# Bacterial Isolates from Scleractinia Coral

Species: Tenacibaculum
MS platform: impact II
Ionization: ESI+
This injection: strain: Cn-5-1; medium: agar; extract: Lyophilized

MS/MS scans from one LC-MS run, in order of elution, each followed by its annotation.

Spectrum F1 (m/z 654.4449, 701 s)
84.0807: 162 <C5H10N+>
102.0913: 246 <C5H12NO+>
165.1022: 96
201.1233: 999
234.1448: 270 <C9H20N3O4+>
322.2741: 133 <C20H36NO2+>
421.3056: 537 <C24H41N2O4+>
621.4201: 103
652.4249: 119
654.4423: 466 <precursor>
Annotation: Ion C33H60N5O8+, likely [M+H]+ of C33H59N5O8; structure open.

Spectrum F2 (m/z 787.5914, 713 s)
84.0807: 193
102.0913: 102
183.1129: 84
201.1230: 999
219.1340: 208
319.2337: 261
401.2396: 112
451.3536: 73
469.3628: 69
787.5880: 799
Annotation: Unknown.

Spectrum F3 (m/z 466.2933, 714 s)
76.0753: 103
83.0856: 65 <C6H11+>
95.0851: 64 <C7H11+>
97.1009: 55 <C7H13+>
135.1161: 42 <C10H15+>
156.0416: 42 <C3H11NO4P+>
230.0782: 51 <C6H17NO6P+>
311.2574: 999 <C19H35O3+>
448.2809: 161
466.2914: 918 <precursor>
Annotation: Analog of LPE 16:1; mass difference +14.0157, +CH2. Ion C22H45NO7P+, neutral C22H44NO7P. The link is tentative.

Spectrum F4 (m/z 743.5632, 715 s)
84.0807: 218 <C5H10N+>
102.0913: 144 <C5H12NO+>
183.1127: 143 <C9H15N2O2+>
201.1233: 999
202.1264: 144
319.2338: 298 <C14H31N4O4+>
401.2394: 157 <C18H33N4O6+>
423.3214: 130 <C24H43N2O4+>
741.5475: 511
743.5624: 599 <precursor>
Annotation: Ion C38H75N6O8+, likely [M+H]+ of C38H74N6O8; structure open. Class: Fatty Acyls.
Chance of each structure for C38H74N6O8 [M+H]+: 30% CC(C)CCCCCCCCCCCC(=O)N(O)CCCCCNC(=O)CCC(=O)N(O)CCCCCNC(=O)CCC(=O)N(O)CCCCCN; 70% other

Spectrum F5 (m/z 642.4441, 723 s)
83.0852: 158 <C6H11+>
84.0806: 312 <C5H10N+>
102.0911: 252 <C5H12NO+>
201.1229: 999
209.1894: 474 <C14H25O+>
234.1442: 463 <C9H20N3O4+>
310.2735: 244 <C19H36NO2+>
409.3045: 774 <C23H41N2O4+>
609.4200: 164
642.4412: 528 <precursor>
Annotation: Ion C32H60N5O8+, likely [M+H]+ of C32H59N5O8; structure open.
Chance of each structure for C32H59N5O8 [M+H]+: 8% CC(C)CCCCCCCCC=CC(=O)N(O)CCCCCNC(=O)CCC(=O)N(O)CCCCCNC(=O)CCC(=O)NO (in silico); 5% CCCCCCCCCCCC=CC(=O)N(O)CCCCCNC(=O)CCC(=O)N(O)CCCCCNC(=O)CCC(=O)NO (in silico); 87% other

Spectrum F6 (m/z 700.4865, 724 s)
84.0806: 305 <C5H10N+>
102.0909: 286 <C5H12NO+>
119.1173: 62 <C5H15N2O+>
165.1020: 93
201.1229: 999
219.1336: 514 <C9H19N2O4+>
234.1443: 196 <C9H20N3O4+>
467.3462: 425
667.4612: 96
700.4829: 567 <precursor>
Annotation: Ion C35H66N5O9+, likely [M+H]+ of C35H65N5O9; structure open. Class: Fatty Acyls.

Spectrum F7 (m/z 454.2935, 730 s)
76.0754: 90 <C3H10NO+>
95.0855: 39
156.0423: 44 <C3H11NO4P+>
230.0786: 51 <C6H17NO6P+>
299.2574: 999 <C18H35O3+>
436.2817: 150 <C21H43NO6P+ (loss of H2O)>
454.2917: 926 <precursor>
Annotation: Ion C21H45NO7P+, likely [M+H]+ of C21H44NO7P; structure open. Class: Glycerophospholipids.
Chance of each structure for C21H44NO7P [M+H]+: 33% CCC(C)CCCCCCCCCCC(=O)OCC(O)COP(=O)(O)OCCNC; 13% CCCCCCCCCCCCCCC(=O)OCC(O)COP(=O)(O)OCCNC (in silico); 54% other

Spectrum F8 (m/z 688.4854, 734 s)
84.0807: 366 <C5H10N+>
102.0914: 325 <C5H12NO+>
165.1022: 111
201.1230: 999
219.1336: 459 <C9H19N2O4+>
234.1444: 203 <C9H20N3O4+>
338.3052: 77 <C21H40NO2+>
455.3466: 418
655.4640: 84
688.4832: 570 <precursor>
Annotation: Ion C34H66N5O9+, likely [M+H]+ of C34H65N5O9; structure open. Class: Fatty Acyls.
Chance of each structure for C34H65N5O9 [M+H]+: 11% O=C(CCC(=O)NCCCCCN(O)C(=O)CCC(=O)NCCCCCN(O)C(=O)CCCCCCCCCCCCCCCO)NO (in silico); 89% other

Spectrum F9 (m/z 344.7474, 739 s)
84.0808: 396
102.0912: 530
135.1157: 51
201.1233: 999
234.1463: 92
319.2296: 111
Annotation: Unknown.

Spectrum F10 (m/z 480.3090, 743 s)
69.0702: 36
83.0851: 89 <C6H11+>
95.0853: 111 <C7H11+>
97.1008: 74 <C7H13+>
109.1013: 45 <C8H13+>
121.1010: 42 <C9H13+>
325.2728: 999 <C20H37O3+>
480.3064: 370 <precursor>
Annotation: The ion is C23H47NO7P+. Class: Glycerophospholipids.

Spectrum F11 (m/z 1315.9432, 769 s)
201.1229: 173
234.1442: 405 <C9H20N3O4+>
316.1497: 100
401.2388: 58
423.3205: 205
425.3365: 999
426.3397: 237
625.4518: 89
656.4573: 169
658.4728: 840
Annotation: The ion is C66H127N10O16+. Class: Fatty Acyls.

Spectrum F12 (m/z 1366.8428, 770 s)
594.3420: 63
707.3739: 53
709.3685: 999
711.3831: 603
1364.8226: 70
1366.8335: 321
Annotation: Unassigned.

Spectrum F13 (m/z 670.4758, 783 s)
84.0805: 303 <C5H10N+>
97.1010: 197 <C7H13+>
102.0911: 216 <C5H12NO+>
201.1228: 999
234.1442: 587 <C9H20N3O4+>
237.2209: 279 <C16H29O+>
338.3045: 299 <C21H40NO2+>
437.3361: 894 <C25H45N2O4+>
637.4514: 201
670.4725: 893 <precursor>
Annotation: Ion C34H64N5O8+, likely [M+H]+ of C34H63N5O8; structure open. Class: Fatty Acyls.
Chance of each structure for C34H63N5O8 [M+H]+: 16% CCCCCCCCCCCCCC=CC(=O)N(O)CCCCCNC(=O)CCC(=O)N(O)CCCCCNC(=O)CCC(=O)NO (in silico); 3% CC(C)CCCCCCCCCCC=CC(=O)N(O)CCCCCNC(=O)CCC(=O)N(O)CCCCCNC(=O)CCC(=O)NO (in silico); 81% other

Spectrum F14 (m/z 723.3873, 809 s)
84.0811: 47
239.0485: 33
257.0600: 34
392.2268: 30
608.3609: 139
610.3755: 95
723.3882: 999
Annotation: Unknown.

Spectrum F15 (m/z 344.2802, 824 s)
76.0392: 582 <C2H6NO2+>
83.0856: 343 <C6H11+>
84.0811: 723 <C5H10N+>
95.0859: 351 <C7H11+>
102.0914: 999 <C5H12NO+>
121.1014: 245 <C9H13+>
201.1233: 905
234.1448: 394
251.2372: 281 <C17H31O+ (loss of C2H7NO3)>
326.2691: 731 <C19H36NO3+ (loss of H2O)>
Annotation: The ion is C19H38NO4+. Class: Carboxylic acids and derivatives.

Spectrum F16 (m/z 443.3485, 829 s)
84.0807: 913 <C5H10N+>
100.0393: 227 <C4H6NO2+>
102.0913: 999 <C5H12NO+>
119.1183: 90 <C5H15N2O+>
165.1023: 79
201.1234: 846
219.1341: 787 <C9H19N2O4+>
425.3369: 198 <C24H45N2O4+ (loss of H2O)>
441.3319: 122
443.3474: 893 <precursor>
Annotation: Ion C24H47N2O5+, likely [M+H]+ of C24H46N2O5; structure open.

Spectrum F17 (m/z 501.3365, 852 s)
72.0441: 89 <C3H6NO+>
102.0370: 158 <C4H8NS+>
132.0476: 174 <C5H10NOS+>
149.0741: 583 <C5H13N2OS+>
223.2052: 103 <C15H27O+>
252.2323: 115 <C16H30NO+>
261.1269: 88
294.2426: 101 <C18H32NO2+>
371.2722: 999 <C20H39N2O2S+>
483.3249: 228 <C26H47N2O4S+ (loss of H2O)>
Annotation: Ion C26H49N2O5S+, likely [M+H]+ of C26H48N2O5S; structure open. Class: Fatty Acyls.
Chance of each structure for C26H48N2O5S [M+H]+: 10% CCCCCC=CCCCCCCCC(=O)SCCNC(=O)CCNC(=O)C(O)C(C)(C)CO (in silico); 90% other

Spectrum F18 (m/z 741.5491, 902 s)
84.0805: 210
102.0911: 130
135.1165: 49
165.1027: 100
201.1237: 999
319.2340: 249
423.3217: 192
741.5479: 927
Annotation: Not annotated.

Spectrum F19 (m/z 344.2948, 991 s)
79.0539: 33
105.0695: 999 <C8H9+>
317.2591: 136
344.2945: 651 <precursor>
Annotation: The ion is C23H38NO+.

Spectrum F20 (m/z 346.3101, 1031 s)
79.0535: 36
105.0697: 999 <C8H9+>
122.0961: 170 <C8H12N+>
346.3100: 675 <precursor>
Annotation: Ion C23H40NO+, likely [M+H]+ of C23H39NO; structure open. Class: Fatty Acyls.

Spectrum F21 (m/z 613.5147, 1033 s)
70.0648: 259 <C4H8N+>
115.0867: 670 <C5H11N2O+>
116.0703: 294 <C5H10NO2+>
133.0970: 88 <C5H13N2O2+>
159.0762: 56 <C6H11N2O3+>
319.2748: 72 <C20H35N2O+>
338.2695: 241 <C20H36NO3+>
339.2729: 46
355.2956: 72 <C20H39N2O3+>
613.5164: 999 <precursor>
Annotation: Ion C35H69N2O6+, likely [M+H]+ of C35H68N2O6; structure open. Class: Carboxylic acids and derivatives.
Chance of each structure for C35H68N2O6 [M+H]+: 17% CC(C)CCCCCCCCCC(O)CC(=O)OC(CCCCCCCCCC(C)C)CC(=O)NC(CCCN)C(=O)O (in silico); 83% other

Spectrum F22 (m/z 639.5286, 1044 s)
70.0649: 239 <C4H8N+>
95.0855: 43 <C7H11+>
109.1013: 36
115.0863: 999 <C5H11N2O+>
133.0975: 127 <C5H13N2O2+>
364.2874: 99
637.5148: 173
639.5305: 656 <precursor>
Annotation: Ion C37H71N2O6+, likely [M+H]+ of C37H70N2O6; structure open.

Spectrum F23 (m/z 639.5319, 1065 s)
70.0648: 258 <C4H8N+>
95.0849: 37
109.1010: 34
115.0863: 999 <C5H11N2O+>
133.0973: 87 <C5H13N2O2+>
159.0764: 43 <C6H11N2O3+>
345.2912: 36
364.2853: 112 <C22H38NO3+>
639.5295: 550 <precursor>
Annotation: Ion C37H71N2O6+, likely [M+H]+ of C37H70N2O6; structure open.

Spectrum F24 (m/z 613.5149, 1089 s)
70.0649: 258 <C4H8N+>
115.0868: 668 <C5H11N2O+>
116.0705: 291 <C5H10NO2+>
133.0971: 89 <C5H13N2O2+>
159.0766: 55 <C6H11N2O3+>
319.2753: 70 <C20H35N2O+>
338.2700: 238 <C20H36NO3+>
339.2732: 42
355.2959: 70 <C20H39N2O3+>
613.5167: 999 <precursor>
Annotation: Ion C35H69N2O6+, likely [M+H]+ of C35H68N2O6; structure open. Class: Carboxylic acids and derivatives.
Chance of each structure for C35H68N2O6 [M+H]+: 17% CC(C)CCCCCCCCCC(O)CC(=O)OC(CCCCCCCCCC(C)C)CC(=O)NC(CCCN)C(=O)O (in silico); 83% other

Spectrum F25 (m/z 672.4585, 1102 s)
67.0542: 52 <C5H7+>
81.0697: 152 <C6H9+>
95.0851: 208 <C7H11+>
109.1011: 123 <C8H13+>
121.1014: 198 <C9H13+>
135.1168: 138 <C10H15+>
147.1177: 57 <C11H15+>
517.4249: 999 <C33H57O4+>
672.4586: 606 <precursor>
Annotation: The ion is C36H67NO8P+. Class: Glycerophospholipids.

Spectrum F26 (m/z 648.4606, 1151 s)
81.0697: 166 <C6H9+>
83.0855: 135 <C6H11+>
95.0855: 303 <C7H11+>
97.1011: 157 <C7H13+>
109.1014: 203 <C8H13+>
121.1012: 169 <C9H13+>
123.1167: 124 <C9H15+>
135.1166: 136 <C10H15+>
493.4256: 999 <C31H57O4+>
648.4607: 453 <precursor>
Annotation: The ion is C34H67NO8P+. Class: Glycerophospholipids.

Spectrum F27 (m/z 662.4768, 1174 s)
81.0698: 347 <C6H9+>
83.0856: 280 <C6H11+>
95.0855: 509 <C7H11+>
97.1013: 304 <C7H13+>
109.1013: 360 <C8H13+>
121.1013: 226 <C9H13+>
123.1169: 267 <C9H15+>
507.4407: 999 <C32H59O4+>
519.4408: 780 <C33H59O4+>
662.4747: 580 <precursor>
Annotation: The ion is C35H69NO8P+. Class: Glycerophospholipids.

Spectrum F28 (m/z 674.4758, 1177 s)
81.0698: 179 <C6H9+>
83.0854: 108 <C6H11+>
95.0854: 284 <C7H11+>
97.1013: 88 <C7H13+>
109.1012: 181 <C8H13+>
121.1012: 115 <C9H13+>
123.1170: 115 <C9H15+>
135.1170: 70 <C10H15+>
519.4414: 999 <C33H59O4+>
674.4759: 515 <precursor>
Annotation: The ion is C36H69NO8P+. Class: Glycerophospholipids.

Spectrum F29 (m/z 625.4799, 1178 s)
106.0499: 672 <C3H8NO3+>
145.0610: 929 <C5H9N2O3+>
163.0716: 174 <C5H11N2O4+>
223.2059: 523 <C15H27O+>
252.2327: 756 <C16H30NO+>
280.2276: 999 <C17H30NO2+>
367.2596: 173 <C20H35N2O4+>
385.2702: 304 <C20H37N2O5+>
607.4683: 347 <C35H63N2O6+ (loss of H2O)>
625.4780: 244 <precursor>
Annotation: Ion C35H65N2O7+, likely [M+H]+ of C35H64N2O7; structure open. Class: Carboxylic acids and derivatives.
Chance of each structure for C35H64N2O7 [M+H]+: 16% CCCCCC=CCCCCCCCC(=O)OC(CCCCCCC)CCCCCCC(=O)NCC(=O)NC(CO)C(=O)O; 11% CC(C)CCCCCCCC=CCCC(=O)OC(CCCCCCCCCC(C)C)CC(=O)NCC(=O)NC(CO)C(=O)O (in silico); 73% other

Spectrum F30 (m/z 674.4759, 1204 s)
81.0697: 147 <C6H9+>
83.0854: 122 <C6H11+>
95.0855: 243 <C7H11+>
97.1011: 95 <C7H13+>
109.1010: 169 <C8H13+>
121.1011: 128 <C9H13+>
123.1168: 101 <C9H15+>
135.1168: 104 <C10H15+>
519.4407: 999 <C33H59O4+>
674.4752: 519 <precursor>
Annotation: The ion is C36H69NO8P+. Class: Glycerophospholipids.

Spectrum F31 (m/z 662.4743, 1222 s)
81.0699: 241 <C6H9+>
83.0854: 226 <C6H11+>
95.0857: 384 <C7H11+>
97.1011: 207 <C7H13+>
109.1015: 293 <C8H13+>
121.1013: 187 <C9H13+>
135.1169: 230 <C10H15+>
507.4409: 999 <C32H59O4+>
519.4407: 414 <C33H59O4+>
662.4748: 547 <precursor>
Annotation: The ion is C35H69NO8P+. Class: Glycerophospholipids.

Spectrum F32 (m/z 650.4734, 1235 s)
81.0699: 191 <C6H9+>
83.0858: 198 <C6H11+>
95.0854: 355 <C7H11+>
97.1015: 209 <C7H13+>
109.1014: 266 <C8H13+>
123.1170: 226 <C9H15+>
137.1331: 76 <C10H17+>
495.4417: 999 <C31H59O4+>
507.4416: 72 <C32H59O4+>
650.4760: 490 <precursor>
Annotation: The ion is C34H69NO8P+. Class: Glycerophospholipids.

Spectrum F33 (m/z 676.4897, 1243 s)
81.0698: 350 <C6H9+>
83.0857: 318 <C6H11+>
95.0854: 568 <C7H11+>
97.1011: 209 <C7H13+>
109.1013: 414 <C8H13+>
123.1168: 290 <C9H15+>
519.4412: 452 <C33H59O4+>
521.4565: 999 <C33H61O4+>
674.4755: 228
676.4903: 668 <precursor>
Annotation: The ion is C36H71NO8P+. Class: Glycerophospholipids.

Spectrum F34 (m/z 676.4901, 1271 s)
81.0699: 183 <C6H9+>
83.0857: 170 <C6H11+>
95.0856: 311 <C7H11+>
97.1015: 140 <C7H13+>
109.1014: 241 <C8H13+>
111.1170: 116 <C8H15+>
123.1170: 164 <C9H15+>
149.1328: 100 <C11H17+>
521.4571: 999 <C33H61O4+>
676.4911: 599 <precursor>
Annotation: The ion is C36H71NO8P+. Class: Glycerophospholipids.

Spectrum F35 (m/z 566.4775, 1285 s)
76.0392: 434 <C2H6NO2+>
81.0699: 106 <C6H9+>
83.0859: 123 <C6H11+>
95.0857: 128 <C7H11+>
97.1014: 154 <C7H13+>
121.1013: 144 <C9H13+>
135.1170: 153 <C10H15+>
251.2381: 121 <C17H31O+>
326.2694: 999 <C19H36NO3+>
344.2808: 211 <C19H38NO4+>
Annotation: Ion C34H64NO5+, likely [M+H]+ of C34H63NO5; structure open. Class: Carboxylic acids and derivatives.
Chance of each structure for C34H63NO5 [M+H]+: 19% CC(C)CCCCCCCC=CCCC(=O)OC(CCCCCCCCCCCC(C)C)CC(=O)NCC(=O)O; 6% CCCCCC=CCCCCCCCC(=O)OC(CCCCCCCC)CCCCCCCC(=O)NCC(=O)O; 75% other

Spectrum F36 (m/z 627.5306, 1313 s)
70.0651: 259 <C4H8N+>
115.0868: 999 <C5H11N2O+>
116.0709: 262 <C5H10NO2+>
133.0975: 77 <C5H13N2O2+>
159.0767: 49 <C6H11N2O3+>
333.2914: 42 <C21H37N2O+>
352.2858: 147 <C21H38NO3+>
369.3121: 33
627.5309: 596 <precursor>
Annotation: Ion C36H71N2O6+, likely [M+H]+ of C36H70N2O6; structure open. Class: Carboxylic acids and derivatives.

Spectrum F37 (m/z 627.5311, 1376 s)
70.0652: 288 <C4H8N+>
115.0871: 999 <C5H11N2O+>
116.0709: 293 <C5H10NO2+>
133.0977: 85 <C5H13N2O2+>
159.0771: 56 <C6H11N2O3+>
333.2914: 54 <C21H37N2O+>
352.2863: 188 <C21H38NO3+>
369.3129: 50 <C21H41N2O3+>
627.5323: 696 <precursor>
Annotation: Ion C36H71N2O6+, likely [M+H]+ of C36H70N2O6; structure open. Class: Carboxylic acids and derivatives.

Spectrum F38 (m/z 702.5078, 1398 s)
81.0699: 284 <C6H9+>
95.0858: 448 <C7H11+>
97.1014: 303 <C7H13+>
109.1015: 270 <C8H13+>
121.1017: 261 <C9H13+>
135.1173: 291 <C10H15+>
149.1331: 148 <C11H17+>
251.2387: 130
547.4741: 999 <C35H63O4+>
702.5078: 772 <precursor>
Annotation: The ion is C38H73NO8P+. Class: Glycerophospholipids.

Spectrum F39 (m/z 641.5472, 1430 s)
70.0651: 278 <C4H8N+>
115.0869: 999 <C5H11N2O+>
116.0708: 283 <C5H10NO2+>
133.0974: 88 <C5H13N2O2+>
159.0771: 53 <C6H11N2O3+>
347.3073: 54 <C22H39N2O+>
366.3018: 186 <C22H40NO3+>
383.3284: 53 <C22H43N2O3+>
641.5475: 711 <precursor>
Annotation: Ion C37H73N2O6+, likely [M+H]+ of C37H72N2O6; structure open. Class: Carboxylic acids and derivatives.
Chance of each structure for C37H72N2O6 [M+H]+: 12% CC(C)CCCCCCCCCCCC(CC(=O)NC(CCCN)C(=O)O)OC(=O)CC(O)CCCCCCCCCC(C)C (in silico); 4% CC(C)CCCCCCCCCCCC(O)CC(=O)NC(CCCN)C(=O)OC(CCCCCCCCCC(C)C)CC(=O)O (in silico); 84% other
